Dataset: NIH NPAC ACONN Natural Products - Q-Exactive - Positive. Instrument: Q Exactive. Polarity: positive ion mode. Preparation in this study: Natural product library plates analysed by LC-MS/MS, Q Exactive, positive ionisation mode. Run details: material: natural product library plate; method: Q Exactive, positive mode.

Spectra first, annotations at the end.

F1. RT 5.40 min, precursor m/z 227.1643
MAJOR [>30%]: 69.0702 [C5H9+ (C8H14O3 lost)] / 81.0701 [C6H9+ (C7H14O3 lost)] / 93.0699 [C7H9+ (C6H14O3 lost)] / 95.0855 [C7H11+ (C6H12O3 lost)] / 107.0856 [C8H11+ (C5H12O3 lost)] / 121.1012 [C9H13+ (C4H10O3 lost)] / 163.1482 [C12H19+ (CH2O2 + H2O lost)] / 165.1274 [C11H17O+ (C2H6O2 lost)] / 209.1537 [C13H21O2+ (H2O lost)] / 227.1642 [precursor]. MODERATE [5-30%]: 55.0547 [C4H7+ (C9H16O3 lost)] / 67.0546 [C5H7+ (C8H16O3 lost)] / 79.0544 [C6H7+ (C7H16O3 lost)] / 83.0493 [C5H7O+ (C8H16O2 lost)] / 83.0857 [C6H11+ (C7H12O3 lost)] / 97.0649 [C6H9O+ (C7H14O2 lost)] / 97.1012 [C7H13+ (C6H10O3 lost)] / 109.0648 [C7H9O+ (C6H14O2 lost)] / 109.1012 [C8H13+ (C5H10O3 lost)] / 111.0805 [C7H11O+ (C6H12O2 lost)] / 125.0961 [C8H13O+ (C5H10O2 lost)] / 135.1168 [C10H15+ (C3H8O3 lost)] / 141.0910 [C8H13O2+ (C5H10O lost)] / 147.1168 [C11H15+ (C2H8O3 lost)] / 153.0910 [C9H13O2+ (C4H10O lost)] / 155.1066 [C9H15O2+ (C4H8O lost)] / 173.1326 [C13H17+ (3 H2O lost)] / 191.1431 [C13H19O+ (2 H2O lost)].
F2. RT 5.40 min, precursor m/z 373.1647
MAJOR [>30%]: 123.0441 [C7H7O2+] / 149.0598 [C9H9O2+]. MODERATE [5-30%]: 131.0492 [C9H7O+] / 163.0754 [C10H11O2+] / 203.1066 [C13H15O2+ (C8H10O4 lost)]. MINOR [<5%]: 103.0542 / 137.0598 / 145.0650 / 157.1011 / 161.0598 [C10H9O2+] / 177.0911 / 185.0961 / 313.1432.
F3. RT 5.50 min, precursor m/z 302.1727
MAJOR [>30%]: 122.0576 [C5H9NNaO+ (C11H16O2 lost)] / 203.1041 [C11H16NaO2+ (C5H9NO lost)] / 302.1728 [precursor]. MINOR [<5%]: 65.9854 / 68.0184 / 80.0065 / 167.9903 / 211.2437 / 215.1582.
F4. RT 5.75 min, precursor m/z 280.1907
MAJOR [>30%]: 138.0913 [C8H12NO+ (C8H14O2 lost)] / 280.1905 [precursor]. MODERATE [5-30%]: 55.0548 [C4H7+] / 70.0654 [C4H8N+] / 81.0701 [C6H9+ (C10H17NO3 lost)] / 95.0854 [C7H11+ (C9H15NO3 lost)] / 97.1011 [C7H13+ (C9H13NO3 lost)] / 100.0755 [C5H10NO+ (C11H16O2 lost)] / 110.0968 [C7H12N+ (C9H14O3 lost)] / 114.0551 [C5H8NO2+ (C11H18O lost)] / 134.0963 [C9H12N+ (C7H14O3 lost)] / 136.0753 [C8H10NO+ (C8H16O2 lost)] / 154.0863 [C8H12NO2+ (C8H14O lost)] / 210.1126 [C11H16NO3+ (C5H10 lost)] / 236.2009 [C15H26NO+ (CO2 lost)] / 262.1807 [C16H24NO2+ (H2O lost)]. MINOR [<5%]: 67.0548 [C5H7+] / 93.0698 [C7H9+ (C9H17NO3 lost)] / 107.0853 [C8H11+ (C8H15NO3 lost)] / 108.0808 [C7H10N+ (C9H16O3 lost)] / 109.1010 [C8H13+ (C8H13NO3 lost)] / 125.0954 [C8H13O+ (C8H13NO2 lost)] / 126.0552 [C6H8NO2+ (C10H18O lost)] / 135.0799 [C9H11O+ (C7H15NO2 lost)] / 156.1024 [C8H14NO2+ (C8H12O lost)] / 200.0921 / 218.1901 [C15H24N+ (CH2O3 lost)] / 219.1741 [C15H23O+ (CH3NO2 lost)].
F5. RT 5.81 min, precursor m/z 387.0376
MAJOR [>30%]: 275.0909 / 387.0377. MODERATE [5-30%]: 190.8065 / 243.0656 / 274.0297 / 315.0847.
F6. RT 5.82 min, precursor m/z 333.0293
MAJOR [>30%]: 191.0702 [C11H11O3+ (C3H4Cl2O2 lost)] / 333.0290 [precursor]. MODERATE [5-30%]: 205.0495 [C11H9O4+ (C3H6Cl2O lost)] / 220.0728 [C12H12O4+•] / 225.0312 [C11H10ClO3+ (C3H5ClO2 lost)] / 251.0468 [C13H12ClO3+ (CH3ClO2 lost)] / 279.0414 [C14H12ClO4+ (H3ClO lost)] / 287.0235 [C13H13Cl2O3+ (CH2O2 lost)] / 315.0174 [C14H13Cl2O4+ (H2O lost)]. MINOR [<5%]: 149.0593 [C9H9O2+ (C5H6Cl2O3 lost)] / 163.0753 [C10H11O2+ (C4H4Cl2O3 lost)] / 175.0752 / 177.0541 / 177.0913 / 187.0726 / 188.0828 / 189.0908 / 203.0697 [C12H11O3+ (C2H4Cl2O2 lost)] / 205.0865 / 206.0575 / 215.0699 [C13H11O3+ (CH4Cl2O2 lost)] / 221.0802 [C12H13O4+ (C2H2Cl2O lost)] / 223.0534 / 224.0592 / 237.0308 [C12H10ClO3+ (C2H5ClO2 lost)] / 243.0657 / 253.0258 [C12H10ClO4+ (C2H5ClO lost)] / 297.0523 [C14H14ClO5+ (HCl lost)].
F7. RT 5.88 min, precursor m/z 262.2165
MAJOR [>30%]: 95.0855 [C7H11+ (C10H17NO lost)] / 147.1168 [C11H15+ (C6H13NO lost)] / 203.1794 [C15H23+ (C2H5NO lost)] / 220.2061 [C15H26N+ (C2H2O lost)] / 262.2165 [precursor]. MODERATE [5-30%]: 81.0702 [C6H9+ (C11H19NO lost)] / 93.0699 [C7H9+ (C10H19NO lost)] / 105.0700 [C8H9+ (C9H19NO lost)] / 107.0855 [C8H11+ (C9H17NO lost)] / 109.1012 [C8H13+ (C9H15NO lost)] / 119.0855 [C9H11+ (C8H17NO lost)] / 121.1012 [C9H13+ (C8H15NO lost)] / 123.1167 [C9H15+ (C8H13NO lost)] / 133.1010 [C10H13+ (C7H15NO lost)] / 161.1326 [C12H17+ (C5H11NO lost)] / 175.1481 [C13H19+ (C4H9NO lost)]. MINOR [<5%]: 60.0449 [C2H6NO+] / 69.0701 [C5H9+ (C12H19NO lost)] / 79.0545 / 83.0855 / 91.0543 [C7H7+ (C10H21NO lost)] / 96.0806 / 122.0963 / 133.9838 / 135.1165 / 164.1069 / 174.1277 / 202.1234.
F8. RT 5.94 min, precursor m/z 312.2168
MAJOR [>30%]: 280.1906 [C16H26NO3+ (CH4O lost)] / 312.2168 [precursor]. MODERATE [5-30%]: 100.0756 [C5H10NO+] / 114.0913 [C6H12NO+ (C11H18O3 lost)] / 138.0914 [C8H12NO+ (C9H18O3 lost)]. MINOR [<5%]: 55.0547 / 70.0652 / 81.0696 / 82.0650 / 122.0965 / 126.0549 / 137.0835 / 150.0910 / 178.1588 / 181.1215 / 206.1913 / 234.1864 / 262.1796 [C16H24NO2+ (CH6O2 lost)].

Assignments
F1 (227.1643): C13H23O3+; most likely C13H22O3 as [M+H]+. No structure assigned.
F2 (373.1647): The ion is C21H25O6+.
F3 (302.1727): The ion is C16H25NNaO3+.
F4 (280.1907): The ion is C16H26NO3+.
F5 (387.0376): No annotation.
F6 (333.0293): Neutral formula C14H14Cl2O5 ([M+H]+); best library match 3-(3,3-dichloro-2-hydroxypropyl)-6,8-dimethoxyisochromen-1-one, SMILES COc1cc(OC)c2c(=O)oc(CC(O)C(Cl)Cl)cc2c1. Class: Isocoumarins and derivatives.
F7 (262.2165): The ion is C17H28NO+.
F8 (312.2168): The ion is C17H30NO4+.
